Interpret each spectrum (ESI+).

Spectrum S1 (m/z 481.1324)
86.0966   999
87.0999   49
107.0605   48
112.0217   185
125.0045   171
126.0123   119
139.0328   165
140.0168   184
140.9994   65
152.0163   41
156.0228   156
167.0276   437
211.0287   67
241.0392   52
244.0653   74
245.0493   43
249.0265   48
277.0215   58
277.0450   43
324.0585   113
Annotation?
The ion is C19H25N6O5S2+. Class: Lactams. (p = 1.00). tR 0.6 min.
Annotated peaks: 86.0966: C5H12N+ | 107.0605: C6H7N2+ | 112.0217: C5H6NS+ | 125.0045: C4H3N3S+• | 126.0123: C4H4N3S+ | 139.0328: C6H7N2S+ | 140.0168: C6H6NOS+ | 152.0163: C7H6NOS+ | 156.0228: C5H6N3OS+ | 167.0276: C7H7N2OS+ | 244.0653: C11H10N5S+ | 277.0215: C11H9N4OS2+ | 324.0585: C12H14N5O2S2+ (C7H11NO3 lost)
Chance of each structure for C19H24N6O5S2 [M+H]+: CON=C(C(=O)NC1C(=O)N2C(C(=O)[O-])C(C[N+]3(C)CCCC3)=CSC12)c1csc(N)n1 0.30 | something else 0.70

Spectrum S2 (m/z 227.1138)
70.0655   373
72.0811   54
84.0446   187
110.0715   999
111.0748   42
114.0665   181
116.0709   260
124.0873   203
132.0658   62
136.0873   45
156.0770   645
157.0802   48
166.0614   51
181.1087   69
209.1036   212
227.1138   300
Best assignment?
Likely formula C9H14N4O3 ([M+H]+, ion C9H15N4O3+). Class: Carboxylic acids and derivatives. (p = 0.96). tR 0.3 min.
Annotated peaks: 70.0655: C4H8N+ (C5H7N3O3 lost) | 72.0811: C4H10N+ (C5H5N3O3 lost) | 84.0446: C4H6NO+ (C5H9N3O2 lost) | 110.0715: C5H8N3+ (C4H7NO3 lost) | 114.0665: C4H8N3O+ (C5H7NO2 lost) | 116.0709: C5H10NO2+ (C4H5N3O lost) | 124.0873: C6H10N3+ (C3H5NO3 lost) | 132.0658: C5H10NO3+ (C4H5N3 lost) | 136.0873: C7H10N3+ (C2H5NO3 lost) | 156.0770: C6H10N3O2+ (C3H5NO lost) | 166.0614: C7H8N3O2+ (C2H7NO lost) | 181.1087: C8H13N4O+ (CH2O2 lost) | 209.1036: C9H13N4O2+ (H2O lost) | 227.1138: C9H15N4O3+ (precursor)
Chance of each structure for C9H14N4O3 [M+H]+: Alanylhistidine, CC(N)C(=O)NC(Cc1cnc[nH]1)C(=O)O 0.12 | CC(NC(=O)C(N)Cc1cnc[nH]1)C(=O)O 0.04 | Carnosine, NCCC(=O)NC(Cc1cnc[nH]1)C(=O)O 0.04 | something else 0.80

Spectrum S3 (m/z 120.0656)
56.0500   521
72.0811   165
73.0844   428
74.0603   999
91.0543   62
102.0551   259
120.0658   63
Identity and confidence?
Likely formula C4H9NO3 ([M+H]+, ion C4H10NO3+). Class: Carboxylic acids and derivatives. (p = 0.97). tR 0.4 min.
Annotated peaks: 56.0500: C3H6N+ (CH2O2 + H2O lost) | 74.0603: C3H8NO+ (CH2O2 lost) | 102.0551: C4H8NO2+ (H2O lost) | 120.0658: C4H10NO3+ (precursor)
Chance of each structure for C4H9NO3 [M+H]+: threonine, CC(O)C(N)C(=O)O 0.16 | something else 0.84

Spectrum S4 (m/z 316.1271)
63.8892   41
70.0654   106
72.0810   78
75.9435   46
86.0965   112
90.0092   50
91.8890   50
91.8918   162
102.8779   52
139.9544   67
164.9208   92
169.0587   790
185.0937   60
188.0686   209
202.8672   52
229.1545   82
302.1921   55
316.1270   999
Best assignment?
Likely formula C14H19N3O4 ([M+Na]+, ion C14H19N3NaO4+). Class: Carboxylic acids and derivatives. This ion alone may not settle the call. (p = 0.93). tR 1.4 min.
Annotated peaks: 70.0654: C4H8N+ | 72.0810: C4H10N+ | 86.0965: C5H12N+ | 90.0092: C4N3+ | 169.0587: C5H10N2NaO3+ (C9H9NO lost) | 185.0937: C11H14NaO+ (C3H5N3O3 lost) | 188.0686: C9H11NNaO2+ (C5H8N2O2 lost) | 316.1270: C14H19N3NaO4+ (precursor)

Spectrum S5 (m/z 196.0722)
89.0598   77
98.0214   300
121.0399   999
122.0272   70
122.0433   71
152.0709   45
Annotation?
Likely formula C8H9N3O3 ([M+H]+, ion C8H10N3O3+). (p = 0.94). tR 0.3 min.
Annotated peaks: 121.0399: C6H5N2O+ (C2H5NO2 lost)
Chance of each structure for C8H9N3O3 [M+H]+: O=C(O)CNC(=O)C=Cc1cnc[nH]1 (in silico) 0.17 | something else 0.83

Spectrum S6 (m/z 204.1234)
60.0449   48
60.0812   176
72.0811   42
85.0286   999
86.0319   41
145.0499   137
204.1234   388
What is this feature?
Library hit: Acetylcarnitine; C9H18NO4; [M]+; CC(=O)OC(CC(=O)O)C[N+](C)(C)C. (Lipids and lipid-like molecules > Fatty Acyls). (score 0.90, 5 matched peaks). tR 0.3 min.
Annotated peaks: 60.0812: C3H10N+ protonated trimethylamine | 85.0286: C4H5O2+ acylcarnitine marker | 145.0499: C6H9O4+ (C3H9N lost) | 204.1234: C9H18NO4+ (precursor)

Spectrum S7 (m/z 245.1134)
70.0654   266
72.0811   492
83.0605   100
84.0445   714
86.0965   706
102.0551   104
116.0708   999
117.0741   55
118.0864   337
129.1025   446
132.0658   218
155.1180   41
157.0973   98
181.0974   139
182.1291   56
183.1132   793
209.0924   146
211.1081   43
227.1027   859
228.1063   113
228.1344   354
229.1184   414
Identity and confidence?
Likely formula C10H16N2O5 ([M+H]+, ion C10H17N2O5+). Class: Carboxylic acids and derivatives. (p = 0.98). tR 0.3 min.
Annotated peaks: 70.0654: C4H8N+ (C6H9NO5 lost) | 72.0811: C4H10N+ (C6H7NO5 lost) | 83.0605: C4H7N2+ (C6H10O5 lost) | 84.0445: C4H6NO+ (C6H11NO4 lost) | 86.0965: C5H12N+ (C5H5NO5 lost) | 102.0551: C4H8NO2+ (C6H9NO3 lost) | 116.0708: C5H10NO2+ (C5H7NO3 lost) | 118.0864: C5H12NO2+ (C5H5NO3 lost) | 129.1025: C6H13N2O+ (C4H4O4 lost) | 132.0658: C5H10NO3+ (C5H7NO2 lost) | 155.1180: C8H15N2O+ (C2H2O4 lost) | 157.0973: C7H13N2O2+ (C3H4O3 lost) | 181.0974: C9H13N2O2+ (CH2O2 + H2O lost) | 183.1132: C9H15N2O2+ (CH2O3 lost) | 209.0924: C10H13N2O3+ (2 H2O lost) | 227.1027: C10H15N2O4+ (H2O lost)
Chance of each structure for C10H16N2O5 [M+H]+: Glu-Pro, NC(CCC(=O)O)C(=O)N1CCCC1C(=O)O 0.10 | something else 0.90

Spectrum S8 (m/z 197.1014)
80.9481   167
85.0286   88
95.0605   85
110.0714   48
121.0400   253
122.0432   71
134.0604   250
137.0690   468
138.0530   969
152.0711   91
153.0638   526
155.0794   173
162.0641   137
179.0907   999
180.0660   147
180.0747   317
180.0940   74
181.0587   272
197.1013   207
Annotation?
Likely formula C6H14N4O2 ([M+Na]+, ion C6H14N4NaO2+). Class: Carboxylic acids and derivatives. (p = 0.98). tR 0.3 min.
Annotated peaks: 85.0286: C4H5O2+ (C2H9N4Na lost) | 95.0605: C5H7N2+ (CH7N2NaO2 lost) | 110.0714: C5H8N3+ (CH6NNaO2 lost) | 137.0690: C5H10N2NaO+ (CH4N2O lost) | 138.0530: C5H9NNaO2+ (CH5N3 lost) | 153.0638: C5H10N2NaO2+ (CH4N2 lost) | 155.0794: C5H12N2NaO2+ (CH2N2 lost) | 179.0907: C6H12N4NaO+ (H2O lost) | 180.0747: C6H11N3NaO2+ (NH3 lost) | 197.1013: C6H14N4NaO2+ (precursor)
Chance of each structure for C6H14N4O2 [M+Na]+: Arginine, NC(N)=NCCCC(N)C(=O)O 0.32 | something else 0.68

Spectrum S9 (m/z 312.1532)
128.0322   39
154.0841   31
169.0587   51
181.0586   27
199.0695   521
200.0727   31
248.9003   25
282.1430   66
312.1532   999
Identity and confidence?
Likely formula C12H23N3O5 ([M+Na]+, ion C12H23N3NaO5+). (p = 0.96). tR 0.8 min.
Annotated peaks: 128.0322: C3H7NNaO3+ (C9H16N2O2 lost) | 154.0841: C6H13NNaO2+ (C6H10N2O3 lost) | 169.0587: C5H10N2NaO3+ (C7H13NO2 lost) | 181.0586: C6H10N2NaO3+ (C6H13NO2 lost) | 199.0695: C6H12N2NaO4+ (C6H11NO lost) | 282.1430: C11H21N3NaO4+ (CH2O lost) | 312.1532: C12H23N3NaO5+ (precursor)

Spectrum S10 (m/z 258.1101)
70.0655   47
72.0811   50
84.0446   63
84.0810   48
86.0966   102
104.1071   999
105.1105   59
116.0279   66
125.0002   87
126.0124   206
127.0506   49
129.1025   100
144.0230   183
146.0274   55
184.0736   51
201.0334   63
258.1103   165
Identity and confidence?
The ion is C8H21NO6P+. Class: Glycerophospholipids. (p = 0.91). tR 0.4 min.
Annotated peaks: 70.0655: C4H8N+ (C4H13O6P lost) | 72.0811: C4H10N+ (C4H11O6P lost) | 84.0446: C4H6NO+ (C4H15O5P lost) | 84.0810: C5H10N+ (C3H11O6P lost) | 86.0966: C5H12N+ (C3H9O6P lost) | 104.1071: C5H14NO+ (C3H7O5P lost) | 125.0002: C2H6O4P+ (C6H15NO2 lost) | 184.0736: C5H15NO4P+ (C3H6O2 lost) | 258.1103: C8H21NO6P+ (precursor)

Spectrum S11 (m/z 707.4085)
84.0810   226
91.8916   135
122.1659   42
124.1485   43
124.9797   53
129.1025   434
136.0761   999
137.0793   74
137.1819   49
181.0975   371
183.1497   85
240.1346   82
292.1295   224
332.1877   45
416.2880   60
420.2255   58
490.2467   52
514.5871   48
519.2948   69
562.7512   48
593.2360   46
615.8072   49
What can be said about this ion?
Likely formula C33H54N8O9 ([M+H]+, ion C33H55N8O9+). Class: Carboxylic acids and derivatives. (p = 0.94). tR 1.4 min.
Annotated peaks: 84.0810: C5H10N+ | 129.1025: C6H13N2O+ | 136.0761: C8H10NO+ | 181.0975: C9H13N2O2+ | 183.1497: C10H19N2O+ | 240.1346: C11H18N3O3+ | 292.1295: C14H18N3O4+ | 332.1877: C20H22N5+ | 416.2880: C19H38N5O5+ | 420.2255: C20H30N5O5+
Chance of each structure for C33H54N8O9 [M+H]+: CC(NC(=O)C(NC(=O)C(NC(=O)C(CCCCN)NC(=O)C(CCC(N)=O)NC(=O)C(N)Cc1ccc(O)cc1)C(C)C)C(C)C)C(=O)O (in silico) 0.19 | something else 0.81

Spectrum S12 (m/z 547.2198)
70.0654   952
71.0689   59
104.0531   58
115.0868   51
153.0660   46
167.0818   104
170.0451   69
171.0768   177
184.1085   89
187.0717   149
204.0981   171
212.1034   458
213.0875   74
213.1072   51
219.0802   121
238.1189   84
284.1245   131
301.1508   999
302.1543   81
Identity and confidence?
Likely formula C21H34N6O9S ([M+H]+, ion C21H35N6O9S+). Class: Polypeptides. (p = 0.92). tR 1.3 min.
Annotated peaks: 70.0654: C4H8N+ | 104.0531: C4H10NS+ | 115.0868: C5H11N2O+ | 153.0660: C7H9N2O2+ | 167.0818: C8H11N2O2+ | 170.0451: C7H8NO4+ | 171.0768: C7H11N2O3+ | 184.1085: C8H14N3O2+ | 187.0717: C7H11N2O4+ | 204.0981: C7H14N3O4+ | 212.1034: C9H14N3O3+ | 213.0875: C9H13N2O4+ | 238.1189: C11H16N3O3+ | 284.1245: C12H18N3O5+
Chance of each structure for C21H34N6O9S [M+H]+: CSCCC(NC(=O)C(N)CC(=O)O)C(=O)N1CCCC1C(=O)NC(CC(N)=O)C(=O)NC(C)C(=O)O (in silico) 0.14 | CSCCC(N)C(=O)NC(CC(=O)O)C(=O)N1CCCC1C(=O)NC(CC(N)=O)C(=O)NC(C)C(=O)O (in silico) 0.03 | something else 0.83

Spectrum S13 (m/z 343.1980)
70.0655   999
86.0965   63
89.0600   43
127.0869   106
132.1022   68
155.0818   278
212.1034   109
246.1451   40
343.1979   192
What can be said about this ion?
Likely formula C15H26N4O5 ([M+H]+, ion C15H27N4O5+). Class: Polypeptides. (p = 0.98). tR 1.4 min.
Annotated peaks: 70.0655: C4H8N+ | 86.0965: C5H12N+ | 89.0600: C4H9O2+ | 127.0869: C6H11N2O+ | 132.1022: C6H14NO2+ | 155.0818: C7H11N2O2+ (C8H16N2O3 lost) | 212.1034: C9H14N3O3+ (C6H13NO2 lost) | 246.1451: C10H20N3O4+ (C5H7NO lost) | 343.1979: C15H27N4O5+ (precursor)

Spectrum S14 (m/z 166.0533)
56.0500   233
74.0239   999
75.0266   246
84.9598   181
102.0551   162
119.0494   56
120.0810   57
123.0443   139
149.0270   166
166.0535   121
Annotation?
Level 2: Methionine sulfoxide | C5H11NO3S | [M+H]+ | CS(=O)CCC(N)C(=O)O. Belongs to Organic acids and derivatives > Carboxylic acids and derivatives. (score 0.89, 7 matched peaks). tR 0.3 min.
Annotated peaks: 56.0500: C3H6N+ (C2H6O3S lost) | 74.0239: C2H4NO2+ (C3H8OS lost) | 102.0551: C4H8NO2+ (CH4OS lost) | 149.0270: C5H9O3S+ (NH3 lost) | 166.0535: C5H12NO3S+ (precursor)

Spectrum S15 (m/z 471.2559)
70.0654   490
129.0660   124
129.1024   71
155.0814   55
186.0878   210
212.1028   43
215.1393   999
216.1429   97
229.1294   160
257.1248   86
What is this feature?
The ion is C20H35N6O7+. Class: Polypeptides. (p = 0.96). tR 1.1 min.
Annotated peaks: 70.0654: C4H8N+ | 129.0660: C5H9N2O2+ | 129.1024: C6H13N2O+ | 155.0814: C7H11N2O2+ | 186.0878: C7H12N3O3+ | 212.1028: C9H14N3O3+ | 215.1393: C10H19N2O3+ | 229.1294: C9H17N4O3+ | 257.1248: C10H17N4O4+

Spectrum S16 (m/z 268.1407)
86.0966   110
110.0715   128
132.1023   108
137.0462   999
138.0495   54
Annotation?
The ion is C11H18N5O3+. This ion alone may not settle the call. (p = 0.91). tR 0.4 min.
Annotated peaks: 86.0966: C5H12N+ (C6H6N4O3 lost) | 110.0715: C5H8N3+ (C6H10N2O3 lost) | 132.1023: C6H14NO2+ (C5H4N4O lost) | 137.0462: C5H5N4O+ (C6H13NO2 lost)

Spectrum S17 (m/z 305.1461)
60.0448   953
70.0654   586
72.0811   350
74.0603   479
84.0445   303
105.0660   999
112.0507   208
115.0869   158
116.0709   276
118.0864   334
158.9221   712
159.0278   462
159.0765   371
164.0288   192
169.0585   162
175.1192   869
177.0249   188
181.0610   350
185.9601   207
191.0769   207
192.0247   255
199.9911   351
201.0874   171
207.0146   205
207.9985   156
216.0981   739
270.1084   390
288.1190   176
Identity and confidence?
Best ion formula, uncertain: C11H21N4O6+. (p = 0.87). tR 0.3 min.
Annotated peaks: 60.0448: C2H6NO+ | 70.0654: C4H8N+ | 72.0811: C4H10N+ | 74.0603: C3H8NO+ | 84.0445: C4H6NO+ | 105.0660: C3H9N2O2+ | 112.0507: C4H6N3O+ (C7H15NO5 lost) | 115.0869: C5H11N2O+ (C6H10N2O5 lost) | 116.0709: C5H10NO2+ (C6H11N3O4 lost) | 118.0864: C5H12NO2+ (C6H9N3O4 lost) | 159.0278: C4H5N3O4+• | 159.0765: C6H11N2O3+ (C5H10N2O3 lost) | 175.1192: C6H15N4O2+ (C5H6O4 lost) | 181.0610: C8H9N2O3+ (C3H12N2O3 lost) | 191.0769: C5H11N4O4+ (C6H10O2 lost) | 192.0247: C4H6N3O6+ (C7H15N lost) | 201.0874: C8H13N2O4+ (C3H8N2O2 lost) | 216.0981: C8H14N3O4+ (C3H7NO2 lost) | 270.1084: C11H16N3O5+ (H2O + NH3 lost) | 288.1190: C11H18N3O6+ (NH3 lost)
Chance of each structure for C11H20N4O6 [M+H]+: Ser-Gln-Ala, CC(NC(=O)C(CCC(N)=O)NC(=O)C(N)CO)C(=O)O 0.10 | gamma-glutamylcitrulline, NC(=O)NCCCC(NC(=O)CCC(N)C(=O)O)C(=O)O 0.08 | something else 0.82

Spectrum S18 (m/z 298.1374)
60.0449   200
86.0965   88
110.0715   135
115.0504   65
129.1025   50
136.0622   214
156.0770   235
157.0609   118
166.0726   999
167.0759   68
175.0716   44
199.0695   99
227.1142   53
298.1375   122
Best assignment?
Likely formula C11H21N3O5 ([M+Na]+, ion C11H21N3NaO5+). This ion alone may not settle the call. (p = 0.93). tR 0.4 min.
Annotated peaks: 60.0449: C2H6NO+ | 86.0965: C5H12N+ | 110.0715: C5H8N3+ (C6H13NaO5 lost) | 115.0504: C4H7N2O2+ (C7H14NNaO3 lost) | 129.1025: C6H13N2O+ (C5H8NNaO4 lost) | 156.0770: C6H10N3O2+ (C5H11NaO3 lost) | 157.0609: C6H9N2O3+ (C5H12NNaO2 lost) | 175.0716: C6H11N2O4+ (C5H10NNaO lost) | 199.0695: C6H12N2NaO4+ (C5H9NO lost) | 298.1375: C11H21N3NaO5+ (precursor)

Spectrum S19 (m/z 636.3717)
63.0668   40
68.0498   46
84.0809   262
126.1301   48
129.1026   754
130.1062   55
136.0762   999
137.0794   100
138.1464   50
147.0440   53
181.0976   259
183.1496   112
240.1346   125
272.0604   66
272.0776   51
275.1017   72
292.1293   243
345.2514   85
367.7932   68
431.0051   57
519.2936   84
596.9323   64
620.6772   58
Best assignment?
Likely formula C30H49N7O8 ([M+H]+, ion C30H50N7O8+). Class: Carboxylic acids and derivatives. (p = 0.98). tR 1.5 min.
Annotated peaks: 68.0498: C4H6N+ | 84.0809: C5H10N+ | 129.1026: C6H13N2O+ | 136.0762: C8H10NO+ | 147.0440: C9H7O2+ | 181.0976: C9H13N2O2+ | 183.1496: C10H19N2O+ | 240.1346: C11H18N3O3+ | 292.1293: C14H18N3O4+ | 519.2936: C25H39N6O6+ (C5H11NO2 lost)
Chance of each structure for C30H49N7O8 [M+H]+: CC(C)C(NC(=O)C(NC(=O)C(CCCCN)NC(=O)C(CCC(N)=O)NC(=O)C(N)Cc1ccc(O)cc1)C(C)C)C(=O)O (in silico) 0.22 | something else 0.78

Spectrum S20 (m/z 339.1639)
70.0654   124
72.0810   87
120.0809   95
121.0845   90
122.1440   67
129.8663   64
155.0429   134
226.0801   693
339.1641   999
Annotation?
Likely formula C13H24N4O5 ([M+Na]+, ion C13H24N4NaO5+). This ion alone may not settle the call. (p = 0.91). tR 0.8 min.
Annotated peaks: 70.0654: C4H8N+ | 72.0810: C4H10N+ | 120.0809: C8H10N+ | 155.0429: C4H8N2NaO3+ (C9H16N2O2 lost) | 226.0801: C7H13N3NaO4+ (C6H11NO lost) | 339.1641: C13H24N4NaO5+ (precursor)

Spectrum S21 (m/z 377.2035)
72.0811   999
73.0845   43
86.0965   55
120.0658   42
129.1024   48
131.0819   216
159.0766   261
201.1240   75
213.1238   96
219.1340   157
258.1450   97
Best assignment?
Likely formula C15H28N4O7 ([M+H]+, ion C15H29N4O7+). (p = 0.96). tR 0.4 min.
Annotated peaks: 72.0811: C4H10N+ | 86.0965: C5H12N+ | 120.0658: C4H10NO3+ | 129.1024: C6H13N2O+ | 131.0819: C5H11N2O2+ | 159.0766: C6H11N2O3+ | 201.1240: C9H17N2O3+ (C6H12N2O4 lost) | 213.1238: C10H17N2O3+ (C5H12N2O4 lost) | 219.1340: C9H19N2O4+ (C6H10N2O3 lost) | 258.1450: C11H20N3O4+ (C4H9NO3 lost)
Chance of each structure for C15H28N4O7 [M+H]+: CC(NC(=O)C(N)CO)C(=O)NC(C(=O)NC(C(=O)O)C(C)O)C(C)C (in silico) 0.15 | something else 0.85

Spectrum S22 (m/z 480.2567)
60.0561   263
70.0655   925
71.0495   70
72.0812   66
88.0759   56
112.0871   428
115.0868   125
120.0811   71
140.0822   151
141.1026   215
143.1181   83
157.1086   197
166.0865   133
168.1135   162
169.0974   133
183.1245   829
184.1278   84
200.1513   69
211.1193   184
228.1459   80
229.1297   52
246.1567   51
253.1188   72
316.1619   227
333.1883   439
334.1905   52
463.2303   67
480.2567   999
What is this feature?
Likely formula C21H33N7O6 ([M+H]+, ion C21H34N7O6+). Class: Polypeptides. (p = 0.95). tR 0.8 min.
Annotated peaks: 70.0655: C4H8N+ | 71.0495: C4H7O+ | 72.0812: C4H10N+ | 88.0759: C4H10NO+ | 112.0871: C5H10N3+ | 115.0868: C5H11N2O+ | 120.0811: C8H10N+ | 140.0822: C6H10N3O+ | 141.1026: C7H13N2O+ | 143.1181: C7H15N2O+ | 157.1086: C6H13N4O+ | 166.0865: C9H12NO2+ | 168.1135: C8H14N3O+ | 169.0974: C8H13N2O2+ | 183.1245: C8H15N4O+ | 200.1513: C8H18N5O+ | 211.1193: C9H15N4O2+ | 228.1459: C9H18N5O2+ | 229.1297: C9H17N4O3+ | 246.1567: C9H20N5O3+ | 253.1188: C12H17N2O4+ | 316.1619: C12H22N5O5+ (C9H12N2O lost) | 333.1883: C12H25N6O5+ (C9H9NO lost) | 463.2303: C21H31N6O6+ (NH3 lost) | 480.2567: C21H34N7O6+ (precursor)
Chance of each structure for C21H33N7O6 [M+H]+: CC(NC(=O)C(N)CCCNC(=N)N)C(=O)NC(CO)C(=O)NC(Cc1ccccc1)C(=O)O (in silico) 0.22 | something else 0.78

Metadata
Source: Homo sapiens
Mass spectrometer: Q Exactive
Study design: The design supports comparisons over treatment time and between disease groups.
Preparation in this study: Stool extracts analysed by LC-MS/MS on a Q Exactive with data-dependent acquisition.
Time: week 2
Material: feces
Clinical group: inflammatory bowel disease
Title: Untargeted Metabolomics Samples UCSD
